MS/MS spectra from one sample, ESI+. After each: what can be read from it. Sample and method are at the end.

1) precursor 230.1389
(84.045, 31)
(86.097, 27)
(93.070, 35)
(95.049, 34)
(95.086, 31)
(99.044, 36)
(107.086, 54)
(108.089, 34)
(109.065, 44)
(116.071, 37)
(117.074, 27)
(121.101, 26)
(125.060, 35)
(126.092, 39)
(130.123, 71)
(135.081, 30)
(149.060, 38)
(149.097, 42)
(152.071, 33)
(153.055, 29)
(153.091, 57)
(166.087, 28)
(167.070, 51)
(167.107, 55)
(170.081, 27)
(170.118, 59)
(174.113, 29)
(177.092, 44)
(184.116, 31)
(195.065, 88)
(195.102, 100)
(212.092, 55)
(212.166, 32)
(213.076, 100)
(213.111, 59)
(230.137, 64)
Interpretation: Ion formula C11H20NO4+; adduct and structure open. Estimated probability 1.00. Retention time: 128 s.
Assigned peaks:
- 230.137 precursor
- 213.111 C11H17O4+ (loss of NH3)
- 195.102 C11H15O3+ (loss of H2O + NH3)
- 177.092 C11H13O2+ (loss of 2 H2O + NH3)
- 174.113 C8H16NO3+ (loss of C3H4O)
- 170.118 C9H16NO2+ (loss of C2H4O2)
- 170.081 C8H12NO3+ (loss of C3H8O)
- 167.107 C10H15O2+ (loss of CH5NO2)
- 167.070 C9H11O3+ (loss of C2H9NO)
- 166.087 C9H12NO2+ (loss of C2H8O2)
- 153.091 C9H13O2+ (loss of C2H7NO2)
- 153.055 C8H9O3+ (loss of C3H11NO)
- 152.071 C8H10NO2+ (loss of C3H10O2)
- 149.097 C10H13O+ (loss of CH7NO3)
- 149.060 C9H9O2+ (loss of C2H11NO2)
- 135.081 C9H11O+ (loss of C2H9NO3)
- 125.060 C7H9O2+
- 121.101 C9H13+
- 109.065 C7H9O+
- 107.086 C8H11+
- 99.044 C5H7O2+
- 95.086 C7H11+
- 95.049 C6H7O+
- 93.070 C7H9+

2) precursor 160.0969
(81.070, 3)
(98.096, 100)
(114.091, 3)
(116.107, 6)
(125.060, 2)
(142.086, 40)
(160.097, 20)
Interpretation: Ion formula C7H14NO3+; adduct and structure open. Estimated probability 1.00. Retention time: 127 s.
Assigned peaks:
- 160.097 precursor
- 142.086 C7H12NO2+ (loss of H2O)
- 116.107 C6H14NO+ (loss of CO2)
- 98.096 C6H12N+ (loss of CH2O3)

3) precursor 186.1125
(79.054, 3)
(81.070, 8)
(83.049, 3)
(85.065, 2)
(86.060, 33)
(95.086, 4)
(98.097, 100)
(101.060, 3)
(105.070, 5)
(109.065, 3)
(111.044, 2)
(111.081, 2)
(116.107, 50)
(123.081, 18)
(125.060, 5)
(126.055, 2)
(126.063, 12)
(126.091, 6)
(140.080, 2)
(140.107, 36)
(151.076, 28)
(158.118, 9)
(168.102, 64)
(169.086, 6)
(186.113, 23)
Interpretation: Ion formula C9H16NO3+; adduct and structure open. Estimated probability 0.99. Retention time: 135 s.
Assigned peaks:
- 186.113 precursor
- 169.086 C9H13O3+ (loss of NH3)
- 168.102 C9H14NO2+ (loss of H2O)
- 158.118 C8H16NO2+ (loss of CO)
- 151.076 C9H11O2+ (loss of H2O + NH3)
- 140.107 C8H14NO+ (loss of CH2O2)
- 126.091 C7H12NO+ (loss of C2H4O2)
- 125.060 C7H9O2+ (loss of C2H7NO)
- 123.081 C8H11O+ (loss of CH5NO2)
- 116.107 C6H14NO+ (loss of C3H2O2)
- 105.070 C8H9+ (loss of CH7NO3)
- 98.097 C6H12N+ (loss of C3H4O3)
- 86.060 C4H8NO+
- 81.070 C6H9+

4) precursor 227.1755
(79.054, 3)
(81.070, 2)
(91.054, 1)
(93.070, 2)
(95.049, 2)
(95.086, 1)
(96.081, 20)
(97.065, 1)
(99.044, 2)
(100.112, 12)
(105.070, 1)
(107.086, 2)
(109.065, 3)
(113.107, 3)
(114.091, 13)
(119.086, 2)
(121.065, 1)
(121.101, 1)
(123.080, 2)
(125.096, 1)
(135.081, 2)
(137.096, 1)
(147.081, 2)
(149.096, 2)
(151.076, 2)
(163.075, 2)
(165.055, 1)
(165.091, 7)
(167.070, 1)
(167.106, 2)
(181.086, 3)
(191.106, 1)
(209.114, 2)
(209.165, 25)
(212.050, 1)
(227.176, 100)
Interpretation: Ion formula C12H23N2O2+; adduct and structure open. Estimated probability 0.96. Retention time: 134 s.
Assigned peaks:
- 227.176 precursor
- 209.165 C12H21N2O+ (loss of H2O)
- 167.106 C10H15O2+ (loss of C2H8N2)
- 149.096 C10H13O+ (loss of C2H10N2O)
- 137.096 C9H13O+ (loss of C3H10N2O)
- 135.081 C9H11O+ (loss of C3H12N2O)
- 125.096 C8H13O+
- 123.080 C8H11O+
- 121.101 C9H13+
- 121.065 C8H9O+
- 119.086 C9H11+
- 114.091 C6H12NO+
- 113.107 C6H13N2+
- 109.065 C7H9O+
- 107.086 C8H11+
- 105.070 C8H9+
- 100.112 C6H14N+
- 99.044 C5H7O2+
- 97.065 C6H9O+
- 96.081 C6H10N+
- 95.086 C7H11+
- 95.049 C6H7O+
- 93.070 C7H9+
- 91.054 C7H7+
- 81.070 C6H9+
- 79.054 C6H7+

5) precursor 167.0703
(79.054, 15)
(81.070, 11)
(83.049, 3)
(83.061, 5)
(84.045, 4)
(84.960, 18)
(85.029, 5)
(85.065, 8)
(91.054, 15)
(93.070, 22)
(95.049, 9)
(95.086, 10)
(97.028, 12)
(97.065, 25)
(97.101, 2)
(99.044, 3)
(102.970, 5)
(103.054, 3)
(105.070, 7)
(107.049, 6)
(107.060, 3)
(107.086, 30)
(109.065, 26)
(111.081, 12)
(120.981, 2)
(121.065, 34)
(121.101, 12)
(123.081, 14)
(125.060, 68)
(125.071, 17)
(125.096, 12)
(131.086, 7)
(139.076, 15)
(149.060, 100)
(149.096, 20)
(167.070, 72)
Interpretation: Ion formula C9H11O3+; adduct and structure open. Estimated probability 1.00. Retention time: 148 s.
Assigned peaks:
- 167.070 precursor
- 149.060 C9H9O2+ (loss of H2O)
- 139.076 C8H11O2+ (loss of CO)
- 125.060 C7H9O2+ (loss of C2H2O)
- 123.081 C8H11O+ (loss of CO2)
- 121.065 C8H9O+ (loss of CH2O2)
- 111.081 C7H11O+ (loss of C2O2)
- 109.065 C7H9O+ (loss of C2H2O2)
- 107.049 C7H7O+ (loss of C2H4O2)
- 105.070 C8H9+ (loss of CH2O3)
- 97.065 C6H9O+ (loss of C3H2O2)
- 97.028 C5H5O2+ (loss of C4H6O)
- 95.086 C7H11+ (loss of C2O3)
- 95.049 C6H7O+ (loss of C3H4O2)
- 93.070 C7H9+ (loss of C2H2O3)
- 91.054 C7H7+ (loss of C2H4O3)
- 85.065 C5H9O+ (loss of C4H2O2)
- 85.029 C4H5O2+ (loss of C5H6O)
- 81.070 C6H9+ (loss of C3H2O3)
- 79.054 C6H7+ (loss of C3H4O3)

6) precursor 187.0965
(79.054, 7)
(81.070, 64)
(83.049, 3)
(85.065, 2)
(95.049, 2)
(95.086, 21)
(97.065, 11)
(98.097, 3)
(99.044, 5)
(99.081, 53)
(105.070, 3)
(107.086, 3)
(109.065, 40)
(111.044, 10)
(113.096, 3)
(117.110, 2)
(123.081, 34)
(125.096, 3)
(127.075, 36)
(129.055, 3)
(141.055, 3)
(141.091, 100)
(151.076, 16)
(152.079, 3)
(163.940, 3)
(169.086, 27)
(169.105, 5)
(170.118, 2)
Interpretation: Likely formula C9H14O4 ([M+H]+, ion C9H15O4+). Estimated probability 0.96. Retention time: 133 s.
Assigned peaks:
- 169.086 C9H13O3+ (loss of H2O)
- 151.076 C9H11O2+ (loss of 2 H2O)
- 141.091 C8H13O2+ (loss of CH2O2)
- 127.075 C7H11O2+ (loss of C2H4O2)
- 123.081 C8H11O+ (loss of CH2O2 + H2O)
- 111.044 C6H7O2+ (loss of C3H8O2)
- 109.065 C7H9O+ (loss of C2H6O3)
- 99.081 C6H11O+ (loss of C3H4O3)
- 99.044 C5H7O2+ (loss of C4H8O2)
- 97.065 C6H9O+ (loss of C3H6O3)
- 95.086 C7H11+ (loss of C2H4O4)
- 81.070 C6H9+
- 79.054 C6H7+

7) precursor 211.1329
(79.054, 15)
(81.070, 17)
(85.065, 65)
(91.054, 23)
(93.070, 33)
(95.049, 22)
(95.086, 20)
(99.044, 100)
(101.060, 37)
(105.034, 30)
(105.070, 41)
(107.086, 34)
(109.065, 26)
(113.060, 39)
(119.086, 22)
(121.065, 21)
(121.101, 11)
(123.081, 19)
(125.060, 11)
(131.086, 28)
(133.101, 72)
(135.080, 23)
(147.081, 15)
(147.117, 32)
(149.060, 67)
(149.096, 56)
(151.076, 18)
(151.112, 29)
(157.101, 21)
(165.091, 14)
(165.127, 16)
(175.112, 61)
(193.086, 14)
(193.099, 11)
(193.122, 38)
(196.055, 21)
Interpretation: Ion formula C12H19O3+; adduct and structure open. Estimated probability 1.00. Retention time: 138 s.
Assigned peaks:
- 193.122 C12H17O2+ (loss of H2O)
- 175.112 C12H15O+ (loss of 2 H2O)
- 165.127 C11H17O+ (loss of CH2O2)
- 165.091 C10H13O2+ (loss of C2H6O)
- 157.101 C12H13+ (loss of 3 H2O)
- 151.112 C10H15O+ (loss of C2H4O2)
- 151.076 C9H11O2+ (loss of C3H8O)
- 149.096 C10H13O+ (loss of C2H6O2)
- 149.060 C9H9O2+ (loss of C3H10O)
- 147.117 C11H15+ (loss of CH2O2 + H2O)
- 147.081 C10H11O+ (loss of C2H8O2)
- 135.080 C9H11O+ (loss of C3H8O2)
- 133.101 C10H13+ (loss of C2H6O3)
- 131.086 C10H11+ (loss of C2H8O3)
- 125.060 C7H9O2+ (loss of C5H10O)
- 123.081 C8H11O+ (loss of C4H8O2)
- 121.101 C9H13+ (loss of C3H6O3)
- 121.065 C8H9O+ (loss of C4H10O2)
- 119.086 C9H11+ (loss of C3H8O3)
- 113.060 C6H9O2+ (loss of C6H10O)
- 109.065 C7H9O+
- 107.086 C8H11+
- 105.070 C8H9+
- 105.034 C7H5O+
- 101.060 C5H9O2+
- 99.044 C5H7O2+
- 95.086 C7H11+
- 95.049 C6H7O+
- 93.070 C7H9+
- 91.054 C7H7+
- 85.065 C5H9O+
- 81.070 C6H9+
- 79.054 C6H7+

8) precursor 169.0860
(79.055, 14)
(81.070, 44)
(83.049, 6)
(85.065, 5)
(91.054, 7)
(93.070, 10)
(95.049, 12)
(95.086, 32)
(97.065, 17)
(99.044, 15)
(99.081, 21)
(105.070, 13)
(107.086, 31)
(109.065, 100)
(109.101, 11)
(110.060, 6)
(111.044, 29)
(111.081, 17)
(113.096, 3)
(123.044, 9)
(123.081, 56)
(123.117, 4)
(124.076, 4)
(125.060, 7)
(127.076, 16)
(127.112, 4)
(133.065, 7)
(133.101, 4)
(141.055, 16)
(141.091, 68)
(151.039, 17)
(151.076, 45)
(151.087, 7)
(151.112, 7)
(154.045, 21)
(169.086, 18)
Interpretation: Ion formula C9H13O3+; adduct and structure open. Estimated probability 1.00. Retention time: 126 s.
Assigned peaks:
- 169.086 precursor
- 151.076 C9H11O2+ (loss of H2O)
- 141.091 C8H13O2+ (loss of CO)
- 141.055 C7H9O3+ (loss of C2H4)
- 133.065 C9H9O+ (loss of 2 H2O)
- 127.076 C7H11O2+ (loss of C2H2O)
- 125.060 C7H9O2+ (loss of C2H4O)
- 123.081 C8H11O+ (loss of CH2O2)
- 123.044 C7H7O2+ (loss of C2H6O)
- 111.081 C7H11O+ (loss of C2H2O2)
- 111.044 C6H7O2+ (loss of C3H6O)
- 109.065 C7H9O+ (loss of C2H4O2)
- 107.086 C8H11+ (loss of CH2O3)
- 105.070 C8H9+ (loss of CH2O2 + H2O)
- 99.081 C6H11O+ (loss of C3H2O2)
- 99.044 C5H7O2+ (loss of C4H6O)
- 97.065 C6H9O+ (loss of C3H4O2)
- 95.086 C7H11+ (loss of C2H2O3)
- 95.049 C6H7O+ (loss of C3H6O2)
- 93.070 C7H9+ (loss of C2H4O3)
- 91.054 C7H7+ (loss of C2H6O3)
- 85.065 C5H9O+ (loss of C4H4O2)
- 83.049 C5H7O+ (loss of C4H6O2)
- 81.070 C6H9+ (loss of C3H4O3)
- 79.055 C6H7+ (loss of C3H6O3)

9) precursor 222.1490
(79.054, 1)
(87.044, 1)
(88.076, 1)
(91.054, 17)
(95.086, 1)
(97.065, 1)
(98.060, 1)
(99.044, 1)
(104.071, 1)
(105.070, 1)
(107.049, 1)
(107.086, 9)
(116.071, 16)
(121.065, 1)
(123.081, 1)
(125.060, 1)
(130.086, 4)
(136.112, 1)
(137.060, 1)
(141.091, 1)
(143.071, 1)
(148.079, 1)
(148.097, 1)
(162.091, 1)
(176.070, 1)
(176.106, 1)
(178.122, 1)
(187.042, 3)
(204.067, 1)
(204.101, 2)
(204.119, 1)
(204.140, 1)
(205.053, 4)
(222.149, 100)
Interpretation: Ion formula C13H20NO2+; adduct and structure open. Estimated probability 0.97. Retention time: 136 s.
Assigned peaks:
- 222.149 precursor
- 178.122 C11H16NO+ (loss of C2H4O)
- 176.106 C11H14NO+ (loss of C2H6O)
- 137.060 C8H9O2+ (loss of C5H11N)
- 136.112 C9H14N+ (loss of C4H6O2)
- 130.086 C6H12NO2+ (loss of C7H8)
- 125.060 C7H9O2+ (loss of C6H11N)
- 123.081 C8H11O+ (loss of C5H9NO)
- 116.071 C5H10NO2+
- 107.086 C8H11+
- 104.071 C4H10NO2+
- 99.044 C5H7O2+
- 98.060 C5H8NO+
- 95.086 C7H11+
- 91.054 C7H7+
- 87.044 C4H7O2+
- 79.054 C6H7+

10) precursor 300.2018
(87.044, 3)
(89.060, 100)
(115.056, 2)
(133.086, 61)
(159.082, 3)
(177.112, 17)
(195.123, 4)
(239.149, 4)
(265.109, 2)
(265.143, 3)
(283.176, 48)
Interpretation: Best structure, with high confidence: Hexaethylene glycol, OCCOCCOCCOCCOCCOCCO (C12H26O7, [M+NH4]+). Estimated probability 0.95. Retention time: 146 s.
Candidates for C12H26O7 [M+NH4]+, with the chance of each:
- Hexaethylene glycol, OCCOCCOCCOCCOCCOCCO: 0.95
- none of these: 0.05
Assigned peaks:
- 283.176 C12H27O7+ (loss of NH3)
- 133.086 C6H13O3+ (piece *CCOCCOCCO)
- 89.060 C4H9O2+ (piece *CCOCCO)

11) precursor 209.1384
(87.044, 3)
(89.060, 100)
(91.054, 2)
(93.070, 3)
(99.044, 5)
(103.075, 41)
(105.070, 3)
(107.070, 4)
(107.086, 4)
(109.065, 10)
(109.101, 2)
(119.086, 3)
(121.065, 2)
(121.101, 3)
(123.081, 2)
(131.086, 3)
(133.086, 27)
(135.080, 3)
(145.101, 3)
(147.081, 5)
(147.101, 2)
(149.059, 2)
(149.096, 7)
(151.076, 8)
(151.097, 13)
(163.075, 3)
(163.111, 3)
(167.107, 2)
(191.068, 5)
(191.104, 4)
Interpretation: Likely formula C9H20O5 ([M+H]+, ion C9H21O5+). Estimated probability 0.98. Retention time: 152 s.
Assigned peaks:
- 151.097 C6H15O4+ (loss of C3H6O)
- 133.086 C6H13O3+ (loss of C3H8O2)
- 109.065 C7H9O+
- 107.070 C4H11O3+
- 103.075 C5H11O2+
- 99.044 C5H7O2+
- 89.060 C4H9O2+

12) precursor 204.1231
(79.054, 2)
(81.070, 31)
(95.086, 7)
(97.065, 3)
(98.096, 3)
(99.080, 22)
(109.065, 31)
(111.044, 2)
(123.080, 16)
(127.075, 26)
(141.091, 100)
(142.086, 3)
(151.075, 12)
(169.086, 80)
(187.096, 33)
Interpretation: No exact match. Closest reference: gamma-Octanolactone, CCCCC1CCC(=O)O1 ([M+NH4]+ 160.1332), shifted by +43.9898 (+CO2). (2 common, 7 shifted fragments) That gives C9H14O4 ([M+NH4]+). Suggests a carboxyl group added. The formula is firmer than the structure. Retention time: 142 s.
Assigned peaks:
- 187.096 C9H15O4+ (loss of NH3)
- 169.086 C9H13O3+ (loss of H2O + NH3)
- 151.075 C9H11O2+ (loss of 2 H2O + NH3)
- 141.091 C8H13O2+ (loss of CH5NO2)
- 127.075 C7H11O2+ (loss of C2H7NO2)
- 111.044 C6H7O2+ (loss of C3H11NO2)
- 81.070 C6H9+
- 79.054 C6H7+

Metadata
Source given for the study: environmental samples
Acquired on: Q Exactive
Study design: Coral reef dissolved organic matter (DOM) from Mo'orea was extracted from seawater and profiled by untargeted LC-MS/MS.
Method: Q Exactive LC-MS/MS, PPL extract
Material: seawater DOM (PPL extract)
Setting: coral reef, Mo'orea
Title: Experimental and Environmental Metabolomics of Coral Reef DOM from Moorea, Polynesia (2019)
